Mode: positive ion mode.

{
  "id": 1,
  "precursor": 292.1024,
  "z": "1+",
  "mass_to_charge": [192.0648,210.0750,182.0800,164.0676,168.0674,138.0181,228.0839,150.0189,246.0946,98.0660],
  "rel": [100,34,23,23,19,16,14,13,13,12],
  "label": ["C10H10NO3+ (loss of CH8O5)","C10H12NO4+ (loss of CH6O4)","C9H12NO3+ (loss of C2H6O5)","","","C6H4NO3+ (loss of C5H14O5)","","C7H4NO3+ (loss of C4H14O5)","",""]
}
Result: Ion formula C11H18NO8+; adduct and structure open. RT 2.8 min.
Candidates for C11H17NO8 [M+H]+, with the chance of each: neodysiherbaine A, NC(CC1(C(=O)O)CC2OCC(O)C(O)C2O1)C(=O)O: 14% | N-Fructosyl pyroglutamate, O=C(O)C1CCC(=O)N1CC1(O)OC(CO)C(O)C1O: 5% | none of these: 81%

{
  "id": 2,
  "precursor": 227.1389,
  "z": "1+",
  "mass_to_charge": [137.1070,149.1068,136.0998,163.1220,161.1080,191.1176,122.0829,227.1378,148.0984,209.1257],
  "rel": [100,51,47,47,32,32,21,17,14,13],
  "label": ["C8H13N2+ (loss of C3H6O3)","C9H13N2+ (loss of C2H6O3)","C8H12N2+•","C10H15N2+ (loss of CH2O2 + H2O)","C10H13N2+ (loss of CH6O3)","C11H15N2O+ (loss of 2 H2O)","C7H10N2+•","precursor","C9H12N2+•",""]
}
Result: Ion C11H19N2O3+, likely [M+H]+ of C11H18N2O3; structure open. RT 4.0 min.

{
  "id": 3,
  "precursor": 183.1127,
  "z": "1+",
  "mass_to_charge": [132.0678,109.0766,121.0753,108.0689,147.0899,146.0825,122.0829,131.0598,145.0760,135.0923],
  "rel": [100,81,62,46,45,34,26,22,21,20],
  "label": ["C8H8N2+•","C6H9N2+ (loss of C3H6O2)","C7H9N2+ (loss of C2H6O2)","C6H8N2+•","","","C7H10N2+•","C8H7N2+ (loss of CH8O2)","","C8H11N2+ (loss of CH4O2)"]
}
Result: Ion C9H15N2O2+, likely [M+H]+ of C9H14N2O2; structure open. RT 3.5 min.

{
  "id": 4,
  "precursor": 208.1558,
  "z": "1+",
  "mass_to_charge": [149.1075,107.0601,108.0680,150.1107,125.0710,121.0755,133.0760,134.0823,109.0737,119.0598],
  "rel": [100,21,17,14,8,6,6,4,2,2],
  "label": ["C9H13N2+ (loss of CH5N3)","C6H7N2+ (loss of C4H11N3)","C6H8N2+•","","","C7H9N2+ (loss of C3H9N3)","C8H9N2+ (loss of C2H9N3)","","",""]
}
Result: Ion C10H18N5+, likely [M+H]+ of C10H17N5; structure open. RT 3.7 min.

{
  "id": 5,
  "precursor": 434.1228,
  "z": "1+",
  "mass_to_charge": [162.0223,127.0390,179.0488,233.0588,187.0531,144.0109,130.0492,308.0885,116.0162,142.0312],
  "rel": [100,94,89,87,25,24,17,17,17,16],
  "label": ["C5H8NO3S+","C6H7O3+","","","","C5H6NO2S+","C5H8NO3+","C13H14N3O6+ (loss of C3H10O3S)","C4H6NOS+","C6H8NOS+"]
}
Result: Ion C16H24N3O9S+, likely [M+H]+ of C16H23N3O9S; structure open. Likely class: Carboxylic acids and derivatives. RT 1.9 min.

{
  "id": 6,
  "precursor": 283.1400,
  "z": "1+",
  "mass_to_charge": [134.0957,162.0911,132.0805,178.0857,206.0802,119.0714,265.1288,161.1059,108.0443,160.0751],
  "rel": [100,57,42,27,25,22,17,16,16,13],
  "label": ["C9H12N+ (loss of C3H7N3O4)","C10H12NO+ (loss of C2H7N3O3)","C9H10N+ (loss of C3H9N3O4)","C10H12NO2+ (loss of C2H7N3O2)","C11H12NO3+ (loss of CH7N3O)","C5H11O3+ (loss of C7H8N4O)","C12H17N4O3+ (loss of H2O)","","C6H6NO+ (loss of C6H13N3O3)","C10H10NO+ (loss of C2H9N3O3)"]
}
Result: Ion C12H19N4O4+, likely [M+H]+ of C12H18N4O4; structure open. Likely class: Carboxylic acids and derivatives. RT 1.1 min.

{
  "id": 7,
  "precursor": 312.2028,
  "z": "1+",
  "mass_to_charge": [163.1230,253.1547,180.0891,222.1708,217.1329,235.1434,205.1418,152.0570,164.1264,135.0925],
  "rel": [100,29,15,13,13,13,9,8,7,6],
  "label": ["C10H15N2+ (loss of C4H11N3O3)","C13H21N2O3+ (loss of CH5N3)","","C11H20N5+ (loss of C3H6O3)","C13H17N2O+ (loss of CH9N3O2)","C13H19N2O2+ (loss of CH7N3O)","","C5H6N5O+ (loss of C9H20O2)","","C8H11N2+ (loss of C6H15N3O3)"]
}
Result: Level 4: C14H25N5O3 | [M+H]+. RT 3.5 min.

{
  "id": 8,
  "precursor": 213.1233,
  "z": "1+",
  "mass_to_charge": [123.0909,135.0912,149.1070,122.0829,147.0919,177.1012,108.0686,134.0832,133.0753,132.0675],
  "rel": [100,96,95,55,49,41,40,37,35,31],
  "label": ["C7H11N2+ (loss of C3H6O3)","C8H11N2+ (loss of C2H6O3)","C9H13N2+ (loss of CH2O2 + H2O)","C7H10N2+•","C9H11N2+ (loss of CH6O3)","C10H13N2O+ (loss of 2 H2O)","C6H8N2+•","C8H10N2+•","C8H9N2+ (loss of C2H8O3)","C8H8N2+•"]
}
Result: Ion formula C10H17N2O3+; adduct and structure open. RT 3.4 min.

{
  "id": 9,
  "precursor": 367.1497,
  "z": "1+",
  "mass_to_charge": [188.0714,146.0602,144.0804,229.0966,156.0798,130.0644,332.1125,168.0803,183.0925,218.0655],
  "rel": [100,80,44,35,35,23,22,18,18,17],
  "label": ["C11H10NO2+ (loss of C6H13NO5)","C9H8NO+","C10H10N+","C13H13N2O2+ (loss of C4H10O5)","C11H10N+","C9H8N+","C17H18NO6+ (loss of H2O + NH3)","C12H10N+ (loss of C5H13NO7)","C12H11N2+ (loss of C5H12O7)","C8H12NO6+ (loss of C9H11NO)"]
}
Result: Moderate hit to 1-beta-D-Glucopyranosyl-L-tryptophan, NC(Cc1cn(C2OC(CO)C(O)C(O)C2O)c2ccccc12)C(=O)O; C17H22N2O7 as [M+H]+. The formula is firmer than the structure. RT 2.9 min.

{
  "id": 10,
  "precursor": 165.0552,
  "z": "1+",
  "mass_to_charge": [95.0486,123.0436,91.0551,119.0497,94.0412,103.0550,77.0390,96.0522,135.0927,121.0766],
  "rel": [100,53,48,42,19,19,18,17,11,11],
  "label": ["C6H7O+ (loss of C3H2O2)","C7H7O2+ (loss of C2H2O)","C7H7+ (loss of C2H2O3)","C8H7O+ (loss of CH2O2)","C6H6O+•","C8H7+ (loss of CH2O3)","C6H5+ (loss of C3H4O3)","","",""]
}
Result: Ion formula C9H9O3+; adduct and structure open. RT 0.6 min.

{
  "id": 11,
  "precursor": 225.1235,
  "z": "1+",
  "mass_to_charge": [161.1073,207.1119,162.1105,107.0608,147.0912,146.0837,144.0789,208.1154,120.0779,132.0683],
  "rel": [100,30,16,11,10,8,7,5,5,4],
  "label": ["C10H13N2+ (loss of CH2O2 + H2O)","C11H15N2O2+ (loss of H2O)","","C6H7N2+ (loss of C5H10O3)","C9H11N2+ (loss of C2H6O3)","","","","",""]
}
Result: Ion C11H17N2O3+, likely [M+H]+ of C11H16N2O3; structure open. RT 3.5 min.

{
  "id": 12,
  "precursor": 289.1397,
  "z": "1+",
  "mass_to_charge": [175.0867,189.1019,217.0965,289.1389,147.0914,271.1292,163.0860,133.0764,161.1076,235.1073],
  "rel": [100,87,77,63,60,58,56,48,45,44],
  "label": ["C10H11N2O+ (loss of C2H10O5)","C11H13N2O+ (loss of CH8O5)","C12H13N2O2+ (loss of H8O4)","precursor","C9H11N2+ (loss of C3H10O6)","C12H19N2O5+ (loss of H2O)","C9H11N2O+ (loss of C3H10O5)","C8H9N2+ (loss of C4H12O6)","C10H13N2+ (loss of C2H8O6)","C12H15N2O3+ (loss of 3 H2O)"]
}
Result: Ion C12H21N2O6+, likely [M+H]+ of C12H20N2O6; structure open. RT 0.7 min.
Candidates for C12H20N2O6 [M+H]+, with the chance of each: 4-[6-(2,3,4-trihydroxybutyl)pyrazin-2-yl]butane-1,2,3-triol, OCC(O)C(O)Cc1cncc(CC(O)C(O)CO)n1: 9% | 4-[5-(2,3,4-trihydroxybutyl)pyrazin-2-yl]butane-1,2,3-triol, OCC(O)C(O)Cc1cnc(CC(O)C(O)CO)cn1 (in silico): 6% | none of these: 85%

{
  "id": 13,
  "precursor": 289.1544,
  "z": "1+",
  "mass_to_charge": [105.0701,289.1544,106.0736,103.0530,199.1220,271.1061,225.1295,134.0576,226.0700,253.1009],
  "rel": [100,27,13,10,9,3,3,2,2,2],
  "label": ["C8H9+ (loss of C8H12N2O3)","precursor","","C8H7+ (loss of C8H14N2O3)","C13H15N2+ (loss of C3H6O3)","","","","",""]
}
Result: Ion formula C16H21N2O3+; adduct and structure open. RT 2.1 min.

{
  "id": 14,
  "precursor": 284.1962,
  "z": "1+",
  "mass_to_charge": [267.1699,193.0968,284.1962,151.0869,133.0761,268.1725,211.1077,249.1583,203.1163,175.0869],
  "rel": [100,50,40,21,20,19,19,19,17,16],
  "label": ["C14H23N2O3+ (loss of NH3)","","precursor","C8H11N2O+ (loss of C6H15NO2)","C8H9N2+ (loss of C6H17NO3)","","C10H15N2O3+ (loss of C4H11N)","C14H21N2O2+ (loss of H2O + NH3)","C12H15N2O+ (loss of C2H11NO2)",""]
}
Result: Ion formula C14H26N3O3+; adduct and structure open. RT 3.4 min.

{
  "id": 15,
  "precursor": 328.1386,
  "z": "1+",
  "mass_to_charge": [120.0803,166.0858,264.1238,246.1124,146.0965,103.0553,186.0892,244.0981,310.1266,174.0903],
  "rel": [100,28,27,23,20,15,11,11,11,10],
  "label": ["C8H10N+","C9H12NO2+ (loss of C6H10O5)","C14H18NO4+ (loss of CH2O2 + H2O)","C14H16NO3+ (loss of CH6O4)","C10H12N+ (loss of C5H10O7)","C8H7+","","C14H14NO3+ (loss of CH8O4)","C15H20NO6+ (loss of H2O)","C11H12NO+ (loss of C4H10O6)"]
}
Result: Ion C15H22NO7+, likely [M+H]+ of C15H21NO7; structure open. RT 1.1 min.
Candidates for C15H21NO7 [M+H]+, with the chance of each: O=CC(NC(Cc1ccccc1)C(=O)O)C(O)C(O)C(O)CO: 22% | none of these: 78%

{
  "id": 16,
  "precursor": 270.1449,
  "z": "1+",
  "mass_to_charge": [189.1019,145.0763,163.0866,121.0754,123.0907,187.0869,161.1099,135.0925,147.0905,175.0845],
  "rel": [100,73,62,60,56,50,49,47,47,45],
  "label": ["C11H13N2O+ (loss of CH7NO3)","C9H9N2+ (loss of C3H11NO4)","C9H11N2O+ (loss of C3H9NO3)","C7H9N2+ (loss of C5H11NO4)","C7H11N2+ (loss of C5H9NO4)","C11H11N2O+ (loss of CH9NO3)","","C8H11N2+ (loss of C4H9NO4)","C9H11N2+ (loss of C3H9NO4)",""]
}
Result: Ion formula C12H20N3O4+; adduct and structure open. RT 1.8 min.

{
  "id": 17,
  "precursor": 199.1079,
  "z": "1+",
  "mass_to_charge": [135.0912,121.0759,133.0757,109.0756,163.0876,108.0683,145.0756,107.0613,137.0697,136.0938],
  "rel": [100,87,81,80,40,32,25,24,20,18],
  "label": ["C8H11N2+ (loss of CH2O2 + H2O)","C7H9N2+ (loss of C2H6O3)","C8H9N2+ (loss of CH6O3)","C6H9N2+ (loss of C3H6O3)","C9H11N2O+ (loss of 2 H2O)","C6H8N2+•","C9H9N2+ (loss of 3 H2O)","C6H7N2+ (loss of C3H8O3)","C7H9N2O+ (loss of C2H6O2)",""]
}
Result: Ion formula C9H15N2O3+; adduct and structure open. RT 1.3 min.

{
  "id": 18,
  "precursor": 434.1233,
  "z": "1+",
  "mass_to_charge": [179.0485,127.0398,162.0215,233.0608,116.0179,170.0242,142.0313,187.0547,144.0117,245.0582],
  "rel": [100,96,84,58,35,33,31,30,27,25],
  "label": ["","C6H7O3+","C5H8NO3S+","","","","C6H8NOS+","","C5H6NO2S+","C9H13N2O4S+ (loss of C7H11NO5)"]
}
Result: Ion C16H24N3O9S+, likely [M+H]+ of C16H23N3O9S; structure open. Likely class: Carboxylic acids and derivatives. RT 1.7 min.

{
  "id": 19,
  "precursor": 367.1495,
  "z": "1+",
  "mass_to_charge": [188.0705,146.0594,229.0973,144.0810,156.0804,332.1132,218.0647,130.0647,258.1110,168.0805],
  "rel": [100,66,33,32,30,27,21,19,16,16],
  "label": ["C11H10NO2+ (loss of C6H13NO5)","C9H8NO+","C13H13N2O2+ (loss of C4H10O5)","C10H10N+","C11H10N+","C17H18NO6+ (loss of H2O + NH3)","C8H12NO6+ (loss of C9H11NO)","C9H8N+","C15H16NO3+ (loss of C2H7NO4)","C12H10N+ (loss of C5H13NO7)"]
}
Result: C17H22N2O7, [M+H]+: 1-beta-D-Glucopyranosyl-L-tryptophan or an isomer (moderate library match). NC(Cc1cn(C2OC(CO)C(O)C(O)C2O)c2ccccc12)C(=O)O. RT 2.9 min.

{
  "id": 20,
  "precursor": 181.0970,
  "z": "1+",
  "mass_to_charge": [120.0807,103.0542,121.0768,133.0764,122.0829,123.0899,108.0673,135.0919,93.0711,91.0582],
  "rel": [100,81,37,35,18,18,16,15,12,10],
  "label": ["C8H10N+ (loss of CH3NO2)","C8H7+ (loss of CH6N2O2)","C7H9N2+ (loss of C2H4O2)","C8H9N2+ (loss of CH4O2)","","","C6H8N2+•","C8H11N2+ (loss of CH2O2)","C7H9+ (loss of C2H4N2O2)",""]
}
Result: Ion formula C9H13N2O2+; adduct and structure open. RT 3.6 min.

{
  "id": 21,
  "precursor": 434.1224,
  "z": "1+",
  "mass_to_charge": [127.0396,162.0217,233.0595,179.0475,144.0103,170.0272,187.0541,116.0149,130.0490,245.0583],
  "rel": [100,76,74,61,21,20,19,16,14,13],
  "label": ["C6H7O3+","C5H8NO3S+","","C5H11N2O3S+","C5H6NO2S+","C7H8NO2S+","","","C5H8NO3+","C9H13N2O4S+ (loss of C7H11NO5)"]
}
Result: Ion C16H24N3O9S+, likely [M+H]+ of C16H23N3O9S; structure open. RT 1.9 min.

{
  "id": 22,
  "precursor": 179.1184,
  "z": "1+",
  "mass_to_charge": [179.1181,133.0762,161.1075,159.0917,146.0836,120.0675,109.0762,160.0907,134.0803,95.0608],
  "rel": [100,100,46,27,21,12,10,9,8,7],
  "label": ["precursor","C8H9N2+ (loss of C2H6O)","C10H13N2+ (loss of H2O)","","C9H10N2+•","C7H8N2+•","C6H9N2+ (loss of C4H6O)","","","C5H7N2+ (loss of C5H8O)"]
}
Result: Ion formula C10H15N2O+; adduct and structure open. RT 1.0 min.

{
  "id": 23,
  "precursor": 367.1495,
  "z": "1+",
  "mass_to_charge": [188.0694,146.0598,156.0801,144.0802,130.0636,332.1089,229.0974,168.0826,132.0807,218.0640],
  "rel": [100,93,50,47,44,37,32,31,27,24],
  "label": ["C11H10NO2+ (loss of C6H13NO5)","C9H8NO+","C11H10N+","C10H10N+","","","C13H13N2O2+ (loss of C4H10O5)","","C9H10N+",""]
}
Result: C17H22N2O7, [M+H]+: 1-beta-D-Glucopyranosyl-L-tryptophan or an isomer (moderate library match). NC(Cc1cn(C2OC(CO)C(O)C(O)C2O)c2ccccc12)C(=O)O. RT 2.8 min.

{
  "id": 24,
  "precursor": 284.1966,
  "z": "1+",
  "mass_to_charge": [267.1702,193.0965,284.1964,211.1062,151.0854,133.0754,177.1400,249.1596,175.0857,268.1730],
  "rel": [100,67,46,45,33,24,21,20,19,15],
  "label": ["C14H23N2O3+ (loss of NH3)","","precursor","C10H15N2O3+ (loss of C4H11N)","C8H11N2O+ (loss of C6H15NO2)","C8H9N2+ (loss of C6H17NO3)","","C14H21N2O2+ (loss of H2O + NH3)","",""]
}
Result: Ion formula C14H26N3O3+; adduct and structure open. RT 3.4 min.

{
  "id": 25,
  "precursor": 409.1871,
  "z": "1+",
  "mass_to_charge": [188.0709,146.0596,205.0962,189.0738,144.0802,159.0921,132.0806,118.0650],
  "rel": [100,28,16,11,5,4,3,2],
  "label": ["C11H10NO2+","C9H8NO+","C11H13N2O2+","","C10H10N+","","",""]
}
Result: Ion formula C22H25N4O4+; adduct and structure open. RT 2.6 min.
Candidates for C11H12N2O2 [2M+H]+, with the chance of each: Tryptophan, NC(Cc1c[nH]c2ccccc12)C(=O)O: 30% | none of these: 70%

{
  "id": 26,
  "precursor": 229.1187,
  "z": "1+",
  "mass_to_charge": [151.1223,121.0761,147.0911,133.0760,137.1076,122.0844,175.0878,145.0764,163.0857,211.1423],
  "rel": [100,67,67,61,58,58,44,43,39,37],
  "label": ["C9H15N2+ (loss of CH2O4)","C7H9N2+ (loss of C3H8O4)","C9H11N2+ (loss of CH6O4)","C8H9N2+ (loss of C2H8O4)","C8H13N2+ (loss of C2H4O4)","C7H10N2+•","C10H11N2O+ (loss of 3 H2O)","C9H9N2+ (loss of CH8O4)","C9H11N2O+ (loss of CH6O3)",""]
}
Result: Ion C10H17N2O4+, likely [M+H]+ of C10H16N2O4; structure open. Likely class: Diazines. RT 0.9 min.

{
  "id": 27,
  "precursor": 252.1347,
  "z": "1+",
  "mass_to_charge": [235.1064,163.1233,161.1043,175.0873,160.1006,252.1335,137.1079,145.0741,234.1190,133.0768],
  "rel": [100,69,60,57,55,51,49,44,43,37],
  "label": ["C12H15N2O3+ (loss of NH3)","C10H15N2+ (loss of C2H3NO3)","","C10H11N2O+ (loss of C2H7NO2)","C10H12N2+•","precursor","C8H13N2+ (loss of C4H5NO3)","","","C8H9N2+ (loss of C4H9NO3)"]
}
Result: Ion C12H18N3O3+, likely [M+H]+ of C12H17N3O3; structure open. RT 1.8 min.
Candidates for C12H17N3O3 [M+H]+, with the chance of each: CCc1nc(CCC(=O)O)cnc1CCC(N)=O (in silico): 11% | none of these: 89%

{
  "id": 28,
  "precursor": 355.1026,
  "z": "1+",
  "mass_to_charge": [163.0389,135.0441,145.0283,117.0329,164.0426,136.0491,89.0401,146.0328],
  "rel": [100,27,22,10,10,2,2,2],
  "label": ["C9H7O3+ (loss of C7H12O6)","C8H7O2+","C9H5O2+","C8H5O+","","","",""]
}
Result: [M+H]+ of Chlorogenic Acid (C16H18O9); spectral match. Oc1ccc(C=CC(=O)OC2CC(O)(C(=O)O)CC(O)C2O)cc1O Could also be Cryptochlorogenic acid (O=C(C=Cc1ccc(O)c(O)c1)OC1C(O)CC(O)(C(=O)O)CC1O). RT 3.5 min.

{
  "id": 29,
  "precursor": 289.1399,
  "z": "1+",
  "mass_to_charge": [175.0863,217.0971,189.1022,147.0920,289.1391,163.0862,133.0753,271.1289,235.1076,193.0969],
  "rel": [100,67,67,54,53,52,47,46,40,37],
  "label": ["C10H11N2O+ (loss of C2H10O5)","C12H13N2O2+ (loss of H8O4)","C11H13N2O+ (loss of CH8O5)","C9H11N2+ (loss of C3H10O6)","precursor","C9H11N2O+ (loss of C3H10O5)","C8H9N2+ (loss of C4H12O6)","C12H19N2O5+ (loss of H2O)","C12H15N2O3+ (loss of 3 H2O)","C10H13N2O2+ (loss of C2H8O4)"]
}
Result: Ion C12H21N2O6+, likely [M+H]+ of C12H20N2O6; structure open. Likely class: Diazines. RT 0.7 min.
Candidates for C12H20N2O6 [M+H]+, with the chance of each: 4-[6-(2,3,4-trihydroxybutyl)pyrazin-2-yl]butane-1,2,3-triol, OCC(O)C(O)Cc1cncc(CC(O)C(O)CO)n1: 9% | 4-[5-(2,3,4-trihydroxybutyl)pyrazin-2-yl]butane-1,2,3-triol, OCC(O)C(O)Cc1cnc(CC(O)C(O)CO)cn1 (in silico): 6% | none of these: 85%

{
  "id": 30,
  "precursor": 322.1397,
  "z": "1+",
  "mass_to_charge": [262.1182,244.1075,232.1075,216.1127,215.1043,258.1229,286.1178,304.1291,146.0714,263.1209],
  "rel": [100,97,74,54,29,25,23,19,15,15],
  "label": ["C13H16N3O3+ (loss of C2H4O2)","C13H14N3O2+ (loss of C2H6O3)","C12H14N3O2+ (loss of C3H6O3)","C12H14N3O+ (loss of C3H6O4)","C12H13N3O+•","C14H16N3O2+ (loss of CH2O2 + H2O)","C15H16N3O3+ (loss of 2 H2O)","C15H18N3O4+ (loss of H2O)","C8H8N3+ (loss of C7H12O5)",""]
}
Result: Ion C15H20N3O5+, likely [M+H]+ of C15H19N3O5; structure open. RT 3.4 min.

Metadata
Organism or sample type: Solanum tuberosum
Instrument: maXis Impact
Method: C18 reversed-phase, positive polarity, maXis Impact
Flesh color: White
Material: potato tuber
Strain: Russet Burbank
Treatment: Fries
Title: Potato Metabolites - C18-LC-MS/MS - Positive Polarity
Keywords: Potato metabolites
